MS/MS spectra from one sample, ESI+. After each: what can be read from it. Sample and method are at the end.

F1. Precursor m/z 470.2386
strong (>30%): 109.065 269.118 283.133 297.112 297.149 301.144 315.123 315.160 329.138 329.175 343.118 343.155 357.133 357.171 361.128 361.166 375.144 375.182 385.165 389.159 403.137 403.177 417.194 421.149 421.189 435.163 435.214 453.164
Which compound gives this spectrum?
Likely formula C23H32O9 ([M+NH4]+, ion C23H36NO9+). Eluted at 7.1 min.
Annotated peaks: 403.177 C22H27O7+ (loss of CH9NO2); 389.159 C21H25O7+ (loss of C2H11NO2); 385.165 C22H25O6+ (loss of CH11NO3); 375.182 C21H27O6+ (loss of C2H9NO3); 375.144 C20H23O7+ (loss of C3H13NO2); 361.166 C20H25O6+ (loss of C3H11NO3); 357.171 C21H25O5+ (loss of C2H11NO4); 343.155 C20H23O5+ (loss of C3H13NO4); 329.175 C20H25O4+ (loss of C3H11NO5); 109.065 C7H9O+

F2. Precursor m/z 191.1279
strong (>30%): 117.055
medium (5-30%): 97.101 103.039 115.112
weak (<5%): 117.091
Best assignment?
Likely formula C9H18O4 ([M+H]+, ion C9H19O4+). Eluted at 7.1 min.
Annotated peaks: 117.055 C5H9O3+ (loss of C4H10O); 115.112 C7H15O+ (loss of C2H4O3); 103.039 C4H7O3+ (loss of C5H12O); 97.101 C7H13+ (loss of C2H6O4)

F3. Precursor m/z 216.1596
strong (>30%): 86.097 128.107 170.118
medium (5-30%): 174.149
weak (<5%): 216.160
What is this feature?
C11H21NO3, seen as [M+H]+; assigned to Ethyl 3-(N-butylacetamido)propionate, CCCCN(CCC(=O)OCC)C(C)=O. Eluted at 7.0 min.
Annotated peaks: 216.160 C11H22NO3+ precursor; 174.149 C9H20NO2+ (loss of C2H2O); 170.118 C9H16NO2+ (loss of C2H6O); 128.107 C7H14NO+ (piece *CN(CCCC)C(C)=O); 86.097 C5H12N+ (loss of C6H10O3)
Candidates for C11H21NO3 [M+H]+, with the chance of each: Ethyl 3-(N-butylacetamido)propionate, CCCCN(CCC(=O)OCC)C(C)=O (96%); something else (4%)

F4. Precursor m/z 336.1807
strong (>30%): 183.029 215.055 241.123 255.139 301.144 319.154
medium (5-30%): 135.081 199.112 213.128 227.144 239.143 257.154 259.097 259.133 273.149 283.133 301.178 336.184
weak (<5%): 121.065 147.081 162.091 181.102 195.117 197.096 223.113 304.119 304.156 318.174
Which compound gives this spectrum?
The ion is C18H26NO5+. Eluted at 7.1 min.
Annotated peaks: 336.184 C18H26NO5+ precursor; 319.154 C18H23O5+ (loss of NH3); 301.144 C18H21O4+ (loss of H2O + NH3); 283.133 C18H19O3+ (loss of 2 H2O + NH3); 273.149 C17H21O3+ (loss of CH5NO2); 259.133 C16H19O3+ (loss of C2H7NO2); 259.097 C15H15O4+ (loss of C3H11NO); 257.154 C17H21O2+ (loss of CH5NO3); 255.139 C17H19O2+ (loss of CH7NO3); 241.123 C16H17O2+ (loss of C2H9NO3); 239.143 C17H19O+ (loss of CH7NO4); 227.144 C16H19O+ (loss of C2H7NO4); 213.128 C15H17O+ (loss of C3H9NO4); 199.112 C14H15O+ (loss of C4H11NO4); 195.117 C15H15+ (loss of C3H11NO5); 183.029 C8H7O5+ (loss of C10H19N); 147.081 C10H11O+ (loss of C8H15NO4); 135.081 C9H11O+

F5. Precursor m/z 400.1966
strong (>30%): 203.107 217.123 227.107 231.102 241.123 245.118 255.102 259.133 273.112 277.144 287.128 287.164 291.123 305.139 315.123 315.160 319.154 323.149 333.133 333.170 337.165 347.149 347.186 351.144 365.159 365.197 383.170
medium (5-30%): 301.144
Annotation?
Likely formula C19H26O8 ([M+NH4]+, ion C19H30NO8+). Eluted at 7.1 min.
Annotated peaks: 383.170 C19H27O8+ (loss of NH3); 365.159 C19H25O7+ (loss of H2O + NH3); 351.144 C18H23O7+ (loss of CH7NO); 347.149 C19H23O6+ (loss of 2 H2O + NH3); 337.165 C18H25O6+ (loss of CH5NO2); 333.133 C18H21O6+ (loss of CH9NO2); 323.149 C17H23O6+ (loss of C2H7NO2); 319.154 C18H23O5+ (loss of CH7NO3); 315.123 C18H19O5+ (loss of CH11NO3); 305.139 C17H21O5+ (loss of C2H9NO3); 301.144 C18H21O4+ (loss of CH9NO4); 291.123 C16H19O5+ (loss of C3H11NO3); 287.164 C18H23O3+ (loss of CH7NO5); 287.128 C17H19O4+ (loss of C2H11NO4); 277.144 C16H21O4+ (loss of C3H9NO4); 273.112 C16H17O4+ (loss of C3H13NO4); 259.133 C16H19O3+ (loss of C3H11NO5); 255.102 C16H15O3+ (loss of C3H15NO5); 241.123 C16H17O2+ (loss of C3H13NO6); 217.123 C14H17O2+ (loss of C5H13NO6); 203.107 C13H15O2+ (loss of C6H15NO6)

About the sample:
Source given for the study: environmental samples
Acquired on: Q Exactive
Study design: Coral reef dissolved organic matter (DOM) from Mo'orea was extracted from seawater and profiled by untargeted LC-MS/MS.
Setting: coral reef, Mo'orea
Method: Q Exactive LC-MS/MS, PPL extract
Material: seawater DOM (PPL extract)
Title: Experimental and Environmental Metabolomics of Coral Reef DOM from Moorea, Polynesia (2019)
